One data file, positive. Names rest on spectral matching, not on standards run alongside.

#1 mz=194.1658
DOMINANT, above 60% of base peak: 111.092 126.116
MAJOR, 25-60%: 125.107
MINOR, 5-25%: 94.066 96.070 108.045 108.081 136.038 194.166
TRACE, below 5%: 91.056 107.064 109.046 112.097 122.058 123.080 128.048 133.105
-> Ion formula C11H20N3+; adduct and structure open. Estimated probability 0.99. Elutes at 1.4 min.
Assigned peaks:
108.081 C7H10N+
111.092 C6H11N2+
125.107 C7H13N2+
194.166 C11H20N3+ precursor

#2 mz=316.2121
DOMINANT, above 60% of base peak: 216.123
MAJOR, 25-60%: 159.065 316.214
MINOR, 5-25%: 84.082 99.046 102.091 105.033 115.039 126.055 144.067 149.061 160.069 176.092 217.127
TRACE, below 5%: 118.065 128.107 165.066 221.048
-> Ion C16H30NO5+, likely [M+H]+ of C16H29NO5; structure open. Estimated probability 0.96. Elutes at 1.5 min.
Possible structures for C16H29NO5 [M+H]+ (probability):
0.62 COC(=O)CCC(=O)OCCN1C(C)(C)CC(O)CC1(C)C
0.06 C=C(CC(=O)OC)OOCCN1C(C)(C)CC(O)CC1(C)C
0.03 COC(=O)CCC(=O)OCCN1C(C)(C)CCC(O)C1(C)C
0.29 something else
Assigned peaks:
84.082 C5H10N+
102.091 C5H12NO+
105.033 C7H5O+
115.039 C5H7O3+
126.055 C6H8NO2+
149.061 C9H9O2+
159.065 C7H11O4+
176.092 C7H14NO4+
216.123 C10H18NO4+
316.214 C16H30NO5+ precursor

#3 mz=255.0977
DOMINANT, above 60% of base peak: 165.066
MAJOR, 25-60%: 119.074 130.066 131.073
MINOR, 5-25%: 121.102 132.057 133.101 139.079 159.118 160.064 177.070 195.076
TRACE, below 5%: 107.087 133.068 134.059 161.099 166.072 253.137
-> Ion formula C11H15N2O5+; adduct and structure open. Estimated probability 1.00. Elutes at 1.5 min.
Assigned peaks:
107.087 C8H11+
119.074 C8H9N+•
121.102 C9H13+
130.066 C9H8N+
131.073 C9H9N+•
133.101 C10H13+
160.064 C9H8N2O+•
165.066 C8H9N2O2+
195.076 C9H11N2O3+

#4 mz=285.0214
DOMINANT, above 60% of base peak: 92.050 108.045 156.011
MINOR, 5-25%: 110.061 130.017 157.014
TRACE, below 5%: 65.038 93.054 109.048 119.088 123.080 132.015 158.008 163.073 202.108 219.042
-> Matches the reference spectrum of Sulfachloropyridazine. Formula C10H9ClN4O2S, ion [M+H]+, structure Nc1ccc(S(=O)(=O)Nc2ccc(Cl)nn2)cc1. Elutes at 2.7 min.
Assigned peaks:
92.050 C6H6N+ from *c1ccc(N)cc1
108.045 C6H6NO+
110.061 C6H8NO+
130.017 C4H5ClN3+ from *Nc1ccc(Cl)nn1
156.011 C6H6NO2S+ from *S(=O)(=O)c1ccc(N)cc1

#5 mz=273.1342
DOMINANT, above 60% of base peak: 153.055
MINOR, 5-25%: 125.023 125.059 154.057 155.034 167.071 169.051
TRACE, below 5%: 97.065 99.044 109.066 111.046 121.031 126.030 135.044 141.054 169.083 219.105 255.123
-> Ion C13H21O6+, likely [M+H]+ of C13H20O6; structure open. Estimated probability 0.82. Elutes at 2.8 min.
Assigned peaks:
97.065 C6H9O+
125.023 C6H5O3+
135.044 C8H7O2+
141.054 C7H9O3+
153.055 C8H9O3+
155.034 C7H7O4+
167.071 C9H11O3+
169.051 C8H9O4+

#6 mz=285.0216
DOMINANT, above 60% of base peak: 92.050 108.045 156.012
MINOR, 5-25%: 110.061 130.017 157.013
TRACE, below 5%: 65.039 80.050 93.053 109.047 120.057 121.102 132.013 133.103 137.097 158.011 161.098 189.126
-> Neutral formula C10H9ClN4O2S ([M+H]+); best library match Sulfachloropyridazine, SMILES c1(Cl)ccc(NS(=O)(=O)c2ccc(N)cc2)nn1. Elutes at 2.8 min.
Assigned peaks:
65.039 C5H5+
80.050 C5H6N+
92.050 C6H6N+ from *c1ccc(N)cc1
108.045 C6H6NO+
110.061 C6H8NO+
130.017 C4H5ClN3+ from *Nc1ccc(Cl)nn1
156.012 C6H6NO2S+ from *S(=O)(=O)c1ccc(N)cc1

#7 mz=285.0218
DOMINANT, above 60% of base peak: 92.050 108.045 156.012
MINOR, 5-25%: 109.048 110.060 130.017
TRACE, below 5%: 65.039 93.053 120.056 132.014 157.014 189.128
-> Sulfachloropyridazine, C10H9ClN4O2S, [M+H]+, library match (level 2). SMILES Nc1ccc(S(=O)(=O)Nc2ccc(Cl)nn2)cc1. Elutes at 2.8 min.
Assigned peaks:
65.039 C5H5+
92.050 C6H6N+ from *c1ccc(N)cc1
108.045 C6H6NO+
110.060 C6H8NO+
120.056 C6H6N3+
130.017 C4H5ClN3+ from *Nc1ccc(Cl)nn1
156.012 C6H6NO2S+ from *S(=O)(=O)c1ccc(N)cc1

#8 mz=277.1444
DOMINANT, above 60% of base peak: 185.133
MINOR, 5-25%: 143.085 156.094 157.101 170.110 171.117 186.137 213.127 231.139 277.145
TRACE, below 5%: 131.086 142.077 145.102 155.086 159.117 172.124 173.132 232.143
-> Ion C16H21O4+, likely [M+H]+ of C16H20O4; structure open. Estimated probability 0.93. Elutes at 2.8 min.
Assigned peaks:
143.085 C11H11+
145.102 C11H13+
157.101 C12H13+
171.117 C13H15+
185.133 C14H17+
213.127 C15H17O+
231.139 C15H19O2+
277.145 C16H21O4+ precursor

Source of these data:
Source: Paecilomyces inflatus
MS platform: impact HD
Preparation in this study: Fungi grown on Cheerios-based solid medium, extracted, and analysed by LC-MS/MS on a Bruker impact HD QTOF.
Material: fungal culture extract
Medium: Cheerios-based medium
Data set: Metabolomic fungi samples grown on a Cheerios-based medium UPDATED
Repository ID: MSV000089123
